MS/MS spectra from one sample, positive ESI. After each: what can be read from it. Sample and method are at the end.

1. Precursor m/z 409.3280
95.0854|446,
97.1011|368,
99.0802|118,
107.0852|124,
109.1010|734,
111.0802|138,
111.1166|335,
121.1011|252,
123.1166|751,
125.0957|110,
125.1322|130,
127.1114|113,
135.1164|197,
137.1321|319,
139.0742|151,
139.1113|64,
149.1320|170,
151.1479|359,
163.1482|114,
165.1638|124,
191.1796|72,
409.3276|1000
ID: The ion is best explained as C25H45O4+. RT 2530 s.

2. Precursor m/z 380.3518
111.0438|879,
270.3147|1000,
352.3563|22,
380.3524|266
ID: C24H46NO2+; most likely C24H45NO2 as [M+H]+. No structure assigned. (p = 0.92). RT 2564 s.
Possible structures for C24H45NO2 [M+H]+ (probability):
CCCCCCCCCCCCCCCCCCNCc1ccc(CO)o1 (in silico), p=0.23
none of these, p=0.77

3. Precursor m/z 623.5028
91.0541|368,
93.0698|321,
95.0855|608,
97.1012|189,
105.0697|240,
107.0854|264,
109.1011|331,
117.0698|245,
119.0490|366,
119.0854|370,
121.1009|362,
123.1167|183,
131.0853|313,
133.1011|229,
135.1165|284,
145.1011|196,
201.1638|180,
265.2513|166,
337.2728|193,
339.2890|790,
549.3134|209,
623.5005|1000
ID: C41H67O4+; most likely C41H68O5 as [M+H-H2O]+. No structure assigned. Class: Glycerolipids. (p = 0.94). RT 2738 s.

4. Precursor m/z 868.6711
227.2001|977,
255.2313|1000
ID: C46H94NO13+; most likely C46H90O13 as [M+NH4]+. No structure assigned. Class: Glycerolipids. (p = 0.93). RT 2765 s.
Possible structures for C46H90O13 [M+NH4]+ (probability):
CCCCCCCCCCCCCC(=O)OCCOCCOCCOCCOCCOCCOCCOCCOCCOCCOC(=O)CCCCCCCCCCC (in silico), p=0.22
none of these, p=0.78

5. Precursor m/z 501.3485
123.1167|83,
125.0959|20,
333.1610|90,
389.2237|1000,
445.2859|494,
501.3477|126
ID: C31H50O3P+; most likely C31H49O3P as [M+H]+. No structure assigned. Class: Benzene and substituted derivatives. (p = 0.97). RT 2842 s.

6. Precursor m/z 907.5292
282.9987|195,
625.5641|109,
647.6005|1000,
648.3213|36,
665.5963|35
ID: [M+Na]+ of PI 38:5, C47H81O13P. Another ion of the same compound would help confirm this. (p = 0.91). RT 2893 s.

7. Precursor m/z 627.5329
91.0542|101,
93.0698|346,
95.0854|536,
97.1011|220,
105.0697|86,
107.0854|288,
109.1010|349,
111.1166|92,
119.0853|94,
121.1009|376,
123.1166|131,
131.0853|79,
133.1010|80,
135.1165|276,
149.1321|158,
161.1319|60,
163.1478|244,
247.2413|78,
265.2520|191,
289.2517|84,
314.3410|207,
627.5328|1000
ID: C41H71O4+; most likely C41H72O5 as [M+H-H2O]+. No structure assigned. Class: Glycerolipids. (p = 0.99). RT 2993 s.

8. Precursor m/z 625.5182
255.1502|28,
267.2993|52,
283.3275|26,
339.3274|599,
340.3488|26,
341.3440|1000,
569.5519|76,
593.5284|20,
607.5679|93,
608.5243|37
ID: Ion formula C39H70NaO4+; adduct and structure open. Another ion of the same compound would help confirm this. (p = 0.98). RT 3026 s.

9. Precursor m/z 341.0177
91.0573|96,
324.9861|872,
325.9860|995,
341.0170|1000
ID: Unassigned. RT 3103 s.

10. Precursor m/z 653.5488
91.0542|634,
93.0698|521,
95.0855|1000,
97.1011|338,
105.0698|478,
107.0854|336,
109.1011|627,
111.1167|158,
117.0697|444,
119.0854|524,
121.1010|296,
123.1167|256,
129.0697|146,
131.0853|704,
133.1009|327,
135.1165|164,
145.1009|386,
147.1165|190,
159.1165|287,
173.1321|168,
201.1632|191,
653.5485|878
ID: Ion formula C43H73O4+; adduct and structure open. Class: Glycerolipids. (p = 0.98). RT 3143 s.

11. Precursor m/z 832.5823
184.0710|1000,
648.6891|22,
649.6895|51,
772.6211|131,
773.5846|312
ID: Fragments are those of a phosphatidylcholine. Mass fits PC 40:7, C48H82NO8P, as [M+H]+. RT 3298 s.

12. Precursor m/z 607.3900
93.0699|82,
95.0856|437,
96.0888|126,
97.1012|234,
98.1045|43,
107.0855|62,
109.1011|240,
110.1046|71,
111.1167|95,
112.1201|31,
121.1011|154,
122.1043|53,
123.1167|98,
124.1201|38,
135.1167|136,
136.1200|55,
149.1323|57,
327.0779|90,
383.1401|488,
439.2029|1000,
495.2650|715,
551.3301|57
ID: C38H56O4P+; most likely C38H55O4P as [M+H]+. No structure assigned. (p = 0.90). RT 3325 s.
Possible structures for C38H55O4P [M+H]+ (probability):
CC(C)(C)c1ccc(OP(=O)(Oc2ccc(C(C)(C)C)cc2C(C)(C)C)Oc2ccc(C(C)(C)C)cc2C(C)(C)C)cc1 (in silico), p=0.15
(2-tert-butylphenyl) bis(2,4-ditert-butylphenyl) phosphate, CC(C)(C)c1ccc(OP(=O)(Oc2ccccc2C(C)(C)C)Oc2ccc(C(C)(C)C)cc2C(C)(C)C)c(C(C)(C)C)c1, p=0.04
none of these, p=0.81

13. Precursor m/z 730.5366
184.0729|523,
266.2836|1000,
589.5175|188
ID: Ion formula C40H77NO8P+; adduct and structure open. Class: Glycerophospholipids. (p = 0.99). RT 3381 s.

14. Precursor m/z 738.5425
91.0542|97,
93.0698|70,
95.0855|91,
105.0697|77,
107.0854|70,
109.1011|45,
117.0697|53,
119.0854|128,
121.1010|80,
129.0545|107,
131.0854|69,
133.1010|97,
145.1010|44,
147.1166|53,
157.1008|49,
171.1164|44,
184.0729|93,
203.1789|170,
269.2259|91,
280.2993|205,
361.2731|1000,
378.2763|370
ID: Ion formula C42H77NO7P+; adduct and structure open. Class: Glycerophospholipids. (p = 0.99). RT 3461 s.

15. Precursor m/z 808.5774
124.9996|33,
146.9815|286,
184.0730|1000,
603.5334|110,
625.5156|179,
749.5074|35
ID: Level 4: C44H84NO8P | [M+Na]+. RT 3497 s.

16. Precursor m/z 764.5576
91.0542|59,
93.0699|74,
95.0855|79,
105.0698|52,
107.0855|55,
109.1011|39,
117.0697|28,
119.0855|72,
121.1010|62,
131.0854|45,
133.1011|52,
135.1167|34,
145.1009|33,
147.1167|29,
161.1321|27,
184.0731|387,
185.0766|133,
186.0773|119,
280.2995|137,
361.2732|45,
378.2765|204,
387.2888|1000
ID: Ion formula C44H79NO7P+; adduct and structure open. Class: Glycerophospholipids. (p = 1.00). RT 3500 s.

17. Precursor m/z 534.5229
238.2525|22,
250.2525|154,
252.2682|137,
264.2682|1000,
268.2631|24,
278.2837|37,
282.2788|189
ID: [M+H-H2O]+ of Cer 18:1;O2/17:0, C35H69NO3 (rule-based lipid annotation). RT 3509 s.

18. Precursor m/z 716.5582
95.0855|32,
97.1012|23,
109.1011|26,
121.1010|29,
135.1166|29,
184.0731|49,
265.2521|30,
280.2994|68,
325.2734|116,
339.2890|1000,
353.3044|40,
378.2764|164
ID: C40H79NO7P+; most likely C40H78NO7P as [M+H]+. No structure assigned. Class: Glycerophospholipids. (p = 0.99). RT 3619 s.

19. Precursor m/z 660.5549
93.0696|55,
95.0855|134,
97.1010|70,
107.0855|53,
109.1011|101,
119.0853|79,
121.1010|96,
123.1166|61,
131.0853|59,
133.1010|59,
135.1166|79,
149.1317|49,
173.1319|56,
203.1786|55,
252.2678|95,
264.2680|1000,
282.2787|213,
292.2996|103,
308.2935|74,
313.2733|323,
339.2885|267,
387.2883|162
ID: Ion formula C41H74NO5+; adduct and structure open. Class: Glycerolipids. (p = 0.98). RT 3621 s.

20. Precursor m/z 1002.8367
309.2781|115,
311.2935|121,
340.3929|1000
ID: No annotation. RT 3636 s.

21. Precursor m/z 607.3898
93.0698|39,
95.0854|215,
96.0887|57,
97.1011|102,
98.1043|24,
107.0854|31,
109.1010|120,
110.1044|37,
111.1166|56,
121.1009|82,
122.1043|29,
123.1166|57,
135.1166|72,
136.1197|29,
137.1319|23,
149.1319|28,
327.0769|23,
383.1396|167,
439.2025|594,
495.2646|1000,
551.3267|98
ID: C38H56O4P+; most likely C38H55O4P as [M+H]+. No structure assigned. (p = 0.90). RT 3639 s.
Possible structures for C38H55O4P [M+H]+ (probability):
CC(C)(C)c1ccc(OP(=O)(Oc2ccc(C(C)(C)C)cc2C(C)(C)C)Oc2ccc(C(C)(C)C)cc2C(C)(C)C)cc1 (in silico), p=0.15
(2-tert-butylphenyl) bis(2,4-ditert-butylphenyl) phosphate, CC(C)(C)c1ccc(OP(=O)(Oc2ccccc2C(C)(C)C)Oc2ccc(C(C)(C)C)cc2C(C)(C)C)c(C(C)(C)C)c1, p=0.04
none of these, p=0.81

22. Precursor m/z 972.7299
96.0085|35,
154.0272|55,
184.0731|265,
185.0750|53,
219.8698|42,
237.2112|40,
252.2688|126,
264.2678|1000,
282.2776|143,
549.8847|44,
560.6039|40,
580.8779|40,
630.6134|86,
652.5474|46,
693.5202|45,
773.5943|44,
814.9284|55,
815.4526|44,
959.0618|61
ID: C54H102NO13+; most likely C54H101NO13 as [M+H]+. No structure assigned. Class: Sphingolipids. (p = 0.96). RT 3648 s.

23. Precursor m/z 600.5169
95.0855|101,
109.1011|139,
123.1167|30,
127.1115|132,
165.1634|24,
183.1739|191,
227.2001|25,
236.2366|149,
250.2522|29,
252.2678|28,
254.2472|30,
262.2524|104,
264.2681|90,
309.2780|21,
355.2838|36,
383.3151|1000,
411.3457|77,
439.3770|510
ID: Lipid: TG 32:0 (C35H66O6, [M+NH4]+). RT 3652 s.

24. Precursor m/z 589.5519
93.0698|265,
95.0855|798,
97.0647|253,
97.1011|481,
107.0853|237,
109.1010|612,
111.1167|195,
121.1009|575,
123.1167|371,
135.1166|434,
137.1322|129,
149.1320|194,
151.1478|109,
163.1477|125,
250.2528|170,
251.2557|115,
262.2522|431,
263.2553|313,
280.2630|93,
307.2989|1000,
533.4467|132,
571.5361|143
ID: C39H73O3+; most likely C39H72O3 as [M+H]+. No structure assigned. (p = 0.94). RT 3707 s.
Possible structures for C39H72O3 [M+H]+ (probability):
CCCCCCCCC=CCCCCCCCC(=O)CCCOC(=O)CCCCCCCC=CCCCCCCCC (in silico), p=0.10
CCCCCCCCC=CCCCCCCCC(=O)CC(C)OC(=O)CCCCCCCC=CCCCCCCCC (in silico), p=0.03
none of these, p=0.87

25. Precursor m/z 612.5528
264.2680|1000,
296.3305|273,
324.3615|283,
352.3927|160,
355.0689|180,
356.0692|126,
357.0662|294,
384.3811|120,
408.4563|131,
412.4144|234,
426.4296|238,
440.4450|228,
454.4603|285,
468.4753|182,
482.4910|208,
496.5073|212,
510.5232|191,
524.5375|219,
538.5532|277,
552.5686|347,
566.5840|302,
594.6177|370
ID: Ion formula C37H74NO5+; adduct and structure open. (p = 0.93). RT 3713 s.

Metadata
Sample origin: Homo sapiens
Acquired on: LTQ Orbitrap Velos
Time: 24 h
Method: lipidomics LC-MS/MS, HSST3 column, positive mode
Treatment: mock infection (control)
Material: primary lung fibroblasts
Title: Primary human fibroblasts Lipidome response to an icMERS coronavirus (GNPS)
